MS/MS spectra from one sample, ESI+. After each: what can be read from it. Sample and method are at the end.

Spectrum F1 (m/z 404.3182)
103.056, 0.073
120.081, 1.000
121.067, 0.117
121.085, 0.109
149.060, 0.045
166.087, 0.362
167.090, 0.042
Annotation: Putatively Phe-C16:0 (C25H41NO3, [M+H]+): CCCCCCCCCCCCCCCC(=O)NC(Cc1ccccc1)C(=O)O The isomer PABA-C18:0 fits about as well. Retention time: 8.2 min.
Annotated peaks: 166.087 C9H12NO2+; 149.060 C9H9O2+; 120.081 C8H10N+; 103.056 C8H7+

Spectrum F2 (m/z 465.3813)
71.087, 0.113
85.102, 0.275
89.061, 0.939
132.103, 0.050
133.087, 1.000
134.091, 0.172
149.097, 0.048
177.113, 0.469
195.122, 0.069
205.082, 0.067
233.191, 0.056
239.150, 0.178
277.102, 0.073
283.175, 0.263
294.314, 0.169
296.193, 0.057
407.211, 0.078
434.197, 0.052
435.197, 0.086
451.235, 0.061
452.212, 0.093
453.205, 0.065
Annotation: C25H53O7+; most likely C25H52O7 as [M+H]+. No structure assigned. Class: Organooxygen compounds. Retention time: 7.2 min.
Ranked candidates for C25H52O7 [M+H]+: CCCCCCCCCCCCCOCCOCCOCCOCCOCCOCCO 0.42; CC(C)CCCCCCCCCCOCCOCCOCCOCCOCCOCCO 0.05; not listed 0.53
Annotated peaks: 283.175 C12H27O7+ (loss of C13H26); 239.150 C10H23O6+; 233.191 C16H25O+; 195.122 C8H19O5+; 149.097 C10H13O+; 85.102 C6H13+; 71.087 C5H11+

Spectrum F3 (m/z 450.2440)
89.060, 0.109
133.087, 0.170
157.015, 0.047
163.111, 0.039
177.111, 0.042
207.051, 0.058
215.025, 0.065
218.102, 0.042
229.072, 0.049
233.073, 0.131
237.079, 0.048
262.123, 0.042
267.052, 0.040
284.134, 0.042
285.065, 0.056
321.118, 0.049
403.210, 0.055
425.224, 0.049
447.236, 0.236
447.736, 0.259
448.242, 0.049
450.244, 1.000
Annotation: No confident match or formula. Retention time: 3.7 min.

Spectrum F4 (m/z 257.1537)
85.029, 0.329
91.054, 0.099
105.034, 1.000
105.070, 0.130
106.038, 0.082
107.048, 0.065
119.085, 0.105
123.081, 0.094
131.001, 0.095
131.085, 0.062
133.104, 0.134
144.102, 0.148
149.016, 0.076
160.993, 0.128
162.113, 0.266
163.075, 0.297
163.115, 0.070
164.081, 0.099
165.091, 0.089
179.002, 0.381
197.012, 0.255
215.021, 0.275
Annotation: The ion is C17H21O2+. Retention time: 4.6 min.
Annotated peaks: 165.091 C10H13O2+ (loss of C7H8); 163.075 C10H11O2+ (loss of C7H10); 131.085 C10H11+ (loss of C7H10O2); 123.081 C8H11O+ (loss of C9H10O); 119.085 C9H11+ (loss of C8H10O2); 105.070 C8H9+ (loss of C9H12O2); 105.034 C7H5O+ (loss of C10H16O); 91.054 C7H7+ (loss of C10H14O2); 85.029 C4H5O2+ (loss of C13H16)

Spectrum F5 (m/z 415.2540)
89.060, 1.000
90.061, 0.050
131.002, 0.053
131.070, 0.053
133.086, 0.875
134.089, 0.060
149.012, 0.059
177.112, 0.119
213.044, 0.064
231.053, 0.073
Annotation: Formula C18H38O10, ion [M+H]+. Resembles Nonaethylene glycol (OCCOCCOCCOCCOCCOCCOCCOCCOCCO) but not peak for peak; possibly an isomer. Retention time: 3.0 min.
Annotated peaks: 177.112 C8H17O4+; 133.086 C6H13O3+; 131.070 C6H11O3+; 89.060 C4H9O2+

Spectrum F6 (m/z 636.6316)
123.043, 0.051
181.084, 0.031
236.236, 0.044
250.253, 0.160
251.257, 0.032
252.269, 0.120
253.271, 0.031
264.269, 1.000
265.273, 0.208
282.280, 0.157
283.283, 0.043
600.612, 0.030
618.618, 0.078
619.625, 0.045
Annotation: Head-group and chain ions give ceramide: Cer 18:1;O2/23:0, C41H81NO3, [M+H]+. Retention time: 9.6 min.
Annotated peaks: 618.618 C41H80NO2+ (loss of H2O); 282.280 C18H36NO+; 264.269 C18H34N+; 252.269 C17H34N+; 250.253 C17H32N+

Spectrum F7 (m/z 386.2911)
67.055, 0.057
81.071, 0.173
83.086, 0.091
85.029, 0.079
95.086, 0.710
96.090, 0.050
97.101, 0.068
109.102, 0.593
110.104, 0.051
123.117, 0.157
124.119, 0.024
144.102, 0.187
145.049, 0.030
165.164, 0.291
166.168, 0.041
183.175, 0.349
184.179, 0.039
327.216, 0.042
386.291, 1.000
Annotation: C21H40NO5+; most likely C21H39NO5 as [M+H]+. No structure assigned. Retention time: 5.2 min.
Annotated peaks: 386.291 C21H40NO5+ precursor; 327.216 C18H31O5+ (loss of C3H9N); 183.175 C12H23O+; 165.164 C12H21+; 145.049 C6H9O4+; 144.102 C7H14NO2+; 123.117 C9H15+; 109.102 C8H13+; 97.101 C7H13+; 95.086 C7H11+; 85.029 C4H5O2+; 83.086 C6H11+; 81.071 C6H9+; 67.055 C5H7+

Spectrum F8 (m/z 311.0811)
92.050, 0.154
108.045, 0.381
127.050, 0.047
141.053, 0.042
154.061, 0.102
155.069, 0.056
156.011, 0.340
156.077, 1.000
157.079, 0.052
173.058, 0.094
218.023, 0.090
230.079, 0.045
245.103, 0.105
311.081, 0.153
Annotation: The ion is C12H15N4O4S+. Class: Benzene and substituted derivatives. Retention time: 3.8 min.
Annotated peaks: 311.081 C12H15N4O4S+ precursor; 245.103 C12H13N4O2+ (loss of H2O2S); 218.023 C6H8N3O4S+ (loss of C6H7N); 156.077 C6H10N3O2+ (loss of C6H5NO2S); 156.011 C6H6NO2S+ (loss of C6H9N3O2); 154.061 C6H8N3O2+ (loss of C6H7NO2S); 127.050 C5H7N2O2+ (loss of C7H8N2O2S); 108.045 C6H6NO+; 92.050 C6H6N+

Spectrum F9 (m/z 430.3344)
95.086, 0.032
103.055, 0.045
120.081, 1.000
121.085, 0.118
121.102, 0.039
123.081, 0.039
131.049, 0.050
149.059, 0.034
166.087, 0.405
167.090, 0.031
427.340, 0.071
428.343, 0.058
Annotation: C27H44NO3+; most likely C27H43NO3 as [M+H]+. No structure assigned. Class: Carboxylic acids and derivatives. Retention time: 8.4 min.
Annotated peaks: 166.087 C9H12NO2+; 131.049 C9H7O+; 120.081 C8H10N+; 103.055 C8H7+

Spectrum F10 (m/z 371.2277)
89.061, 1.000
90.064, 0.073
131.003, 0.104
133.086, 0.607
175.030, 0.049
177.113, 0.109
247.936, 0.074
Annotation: [M+H]+ of C16H34O9: Octaethylene glycol, OCCOCCOCCOCCOCCOCCOCCOCCO. Class: Organooxygen compounds. Retention time: 2.8 min.
Ranked candidates for C16H34O9 [M+H]+: Octaethylene glycol, OCCOCCOCCOCCOCCOCCOCCOCCO 0.90; not listed 0.10
Annotated peaks: 177.113 C8H17O4+ from *CCOCCOCCOCCO; 133.086 C6H13O3+ from *CCOCCOCCO; 89.061 C4H9O2+ from *CCOCCO

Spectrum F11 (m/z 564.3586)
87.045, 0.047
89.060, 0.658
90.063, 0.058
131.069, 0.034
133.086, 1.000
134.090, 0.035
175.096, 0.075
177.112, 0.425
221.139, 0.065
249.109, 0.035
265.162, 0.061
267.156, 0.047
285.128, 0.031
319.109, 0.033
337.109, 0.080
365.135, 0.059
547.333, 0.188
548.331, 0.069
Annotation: Tentative: dodecaethylene glycol (C24H50O13, [M+NH4]+), OCCOCCOCCOCCOCCOCCOCCOCCOCCOCCOCCOCCO, or a close isomer. Class: Organic oxygen compounds > Organooxygen compounds. Retention time: 3.3 min.
Annotated peaks: 548.331 C23H50NO13+ (loss of CH4); 547.333 C24H51O13+ (loss of NH3); 221.139 C10H21O5+; 177.112 C8H17O4+; 175.096 C8H15O4+; 133.086 C6H13O3+; 89.060 C4H9O2+; 87.045 C4H7O2+

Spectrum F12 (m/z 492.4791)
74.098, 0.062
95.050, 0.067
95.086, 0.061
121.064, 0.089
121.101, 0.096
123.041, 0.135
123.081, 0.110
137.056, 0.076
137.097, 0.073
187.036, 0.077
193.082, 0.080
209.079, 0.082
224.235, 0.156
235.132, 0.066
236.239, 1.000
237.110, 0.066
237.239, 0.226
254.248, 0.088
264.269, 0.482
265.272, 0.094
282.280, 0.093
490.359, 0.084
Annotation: [M+H-H2O]+ of Cer 32:1;O2, C32H63NO3 (rule-based lipid annotation). Only the total of carbons and double bonds is known. Retention time: 10.2 min.
Annotated peaks: 282.280 C18H36NO+; 264.269 C18H34N+; 254.248 C16H32NO+; 236.239 C16H30N+; 137.097 C9H13O+; 123.081 C8H11O+; 121.101 C9H13+; 121.064 C8H9O+; 95.086 C7H11+; 95.050 C6H7O+

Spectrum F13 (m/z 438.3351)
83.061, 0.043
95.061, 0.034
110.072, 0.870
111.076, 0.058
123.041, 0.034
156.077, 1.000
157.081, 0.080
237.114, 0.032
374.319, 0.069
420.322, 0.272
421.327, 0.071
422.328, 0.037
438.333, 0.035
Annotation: C24H44N3O4+; most likely C24H43N3O4 as [M+H]+. No structure assigned. Retention time: 5.4 min.
Annotated peaks: 438.333 C24H44N3O4+ precursor; 420.322 C24H42N3O3+ (loss of H2O); 374.319 C23H40N3O+ (loss of CH2O2 + H2O); 156.077 C6H10N3O2+; 110.072 C5H8N3+; 83.061 C4H7N2+

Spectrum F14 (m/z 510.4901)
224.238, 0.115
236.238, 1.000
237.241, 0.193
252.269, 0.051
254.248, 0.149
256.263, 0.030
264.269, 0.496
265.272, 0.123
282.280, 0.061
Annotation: Level 3: Cer 32:1;O2 | C32H63NO3 | [M+H]+. Retention time: 10.2 min.
Annotated peaks: 282.280 C18H36NO+; 264.269 C18H34N+; 254.248 C16H32NO+; 252.269 C17H34N+; 236.238 C16H30N+; 224.238 C15H30N+

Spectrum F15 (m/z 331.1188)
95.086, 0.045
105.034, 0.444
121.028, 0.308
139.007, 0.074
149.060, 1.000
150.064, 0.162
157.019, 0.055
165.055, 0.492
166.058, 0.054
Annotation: C18H19O6+; most likely C18H18O6 as [M+H]+. No structure assigned. Class: Benzene and substituted derivatives. Retention time: 5.1 min.
Ranked candidates for C18H18O6 [M+H]+: O=C(OCCOCCOC(=O)c1ccc(O)cc1)c1ccccc1 (in silico) 0.17; O=C(OCCOCCOC(=O)c1ccccc1O)c1ccccc1 (in silico) 0.06; not listed 0.77
Annotated peaks: 165.055 C9H9O3+ (loss of C9H10O3); 149.060 C9H9O2+ (loss of C9H10O4); 121.028 C7H5O2+; 105.034 C7H5O+; 95.086 C7H11+

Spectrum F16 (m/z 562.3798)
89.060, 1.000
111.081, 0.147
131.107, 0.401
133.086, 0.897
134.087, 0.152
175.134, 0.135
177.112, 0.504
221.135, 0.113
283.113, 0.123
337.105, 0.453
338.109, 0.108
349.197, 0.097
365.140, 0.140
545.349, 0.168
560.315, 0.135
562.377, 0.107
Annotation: C25H56NO12+; most likely C25H52O12 as [M+NH4]+. No structure assigned. Class: Organooxygen compounds. Retention time: 4.0 min.
Ranked candidates for C25H52O12 [M+NH4]+: CCCOCCOCCOCCOCCOCCOCCOCCOCCOCCOCCOCCO 0.30; CC(C)OCCOCCOCCOCCOCCOCCOCCOCCOCCOCCOCCO 0.24; not listed 0.46
Annotated peaks: 562.377 C25H56NO12+ precursor; 221.135 C17H17+; 177.112 C8H17O4+; 175.134 C9H19O3+; 133.086 C6H13O3+; 131.107 C7H15O2+; 111.081 C7H11O+; 89.060 C4H9O2+

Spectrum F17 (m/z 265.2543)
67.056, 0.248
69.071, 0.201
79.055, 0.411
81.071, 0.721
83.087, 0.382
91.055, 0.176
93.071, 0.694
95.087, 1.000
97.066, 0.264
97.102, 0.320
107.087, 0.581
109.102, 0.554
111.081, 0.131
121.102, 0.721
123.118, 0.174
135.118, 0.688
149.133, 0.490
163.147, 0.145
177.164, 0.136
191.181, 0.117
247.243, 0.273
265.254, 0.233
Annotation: The ion is C18H33O+. Retention time: 7.1 min.
Annotated peaks: 265.254 C18H33O+ precursor; 247.243 C18H31+ (loss of H2O); 191.181 C14H23+ (loss of C4H10O); 177.164 C13H21+ (loss of C5H12O); 163.147 C12H19+ (loss of C6H14O); 149.133 C11H17+ (loss of C7H16O); 135.118 C10H15+ (loss of C8H18O); 123.118 C9H15+ (loss of C9H18O); 121.102 C9H13+ (loss of C9H20O); 111.081 C7H11O+ (loss of C11H22); 109.102 C8H13+ (loss of C10H20O); 107.087 C8H11+ (loss of C10H22O); 97.102 C7H13+ (loss of C11H20O); 97.066 C6H9O+ (loss of C12H24); 95.087 C7H11+ (loss of C11H22O); 93.071 C7H9+ (loss of C11H24O); 91.055 C7H7+ (loss of C11H26O); 83.087 C6H11+ (loss of C12H22O); 81.071 C6H9+ (loss of C12H24O); 79.055 C6H7+ (loss of C12H26O); 69.071 C5H9+ (loss of C13H24O)

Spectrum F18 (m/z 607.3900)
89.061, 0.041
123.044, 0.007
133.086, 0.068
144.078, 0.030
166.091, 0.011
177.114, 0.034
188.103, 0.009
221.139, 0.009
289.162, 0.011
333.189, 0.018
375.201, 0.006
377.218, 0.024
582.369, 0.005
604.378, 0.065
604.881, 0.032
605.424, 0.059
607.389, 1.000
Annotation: Not annotated. Retention time: 7.4 min.

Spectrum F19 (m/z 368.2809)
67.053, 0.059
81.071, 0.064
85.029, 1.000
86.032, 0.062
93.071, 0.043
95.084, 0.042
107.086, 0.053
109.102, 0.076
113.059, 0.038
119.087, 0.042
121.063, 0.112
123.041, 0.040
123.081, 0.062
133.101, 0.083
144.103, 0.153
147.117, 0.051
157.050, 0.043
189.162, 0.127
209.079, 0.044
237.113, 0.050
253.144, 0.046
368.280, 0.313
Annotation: The ion is C21H38NO4+. Class: Fatty Acyls. Retention time: 5.4 min.
Annotated peaks: 368.280 C21H38NO4+ precursor; 253.144 C14H21O4+ (loss of C7H17N); 157.050 C7H9O4+; 147.117 C11H15+; 144.103 C7H14NO2+; 133.101 C10H13+; 123.081 C8H11O+; 119.087 C9H11+; 109.102 C8H13+; 107.086 C8H11+; 93.071 C7H9+; 85.029 C4H5O2+; 81.071 C6H9+; 67.053 C5H7+

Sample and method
Organism or sample type: Homo sapiens
Acquired on: maXis
Study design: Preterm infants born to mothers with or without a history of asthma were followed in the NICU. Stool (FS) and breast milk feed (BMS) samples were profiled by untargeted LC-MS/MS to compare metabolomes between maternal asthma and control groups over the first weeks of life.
Material: infant stool
Clinical group: preterm infant
Method: C18 RP-UHPLC, positive mode, Bruker maXis
Title: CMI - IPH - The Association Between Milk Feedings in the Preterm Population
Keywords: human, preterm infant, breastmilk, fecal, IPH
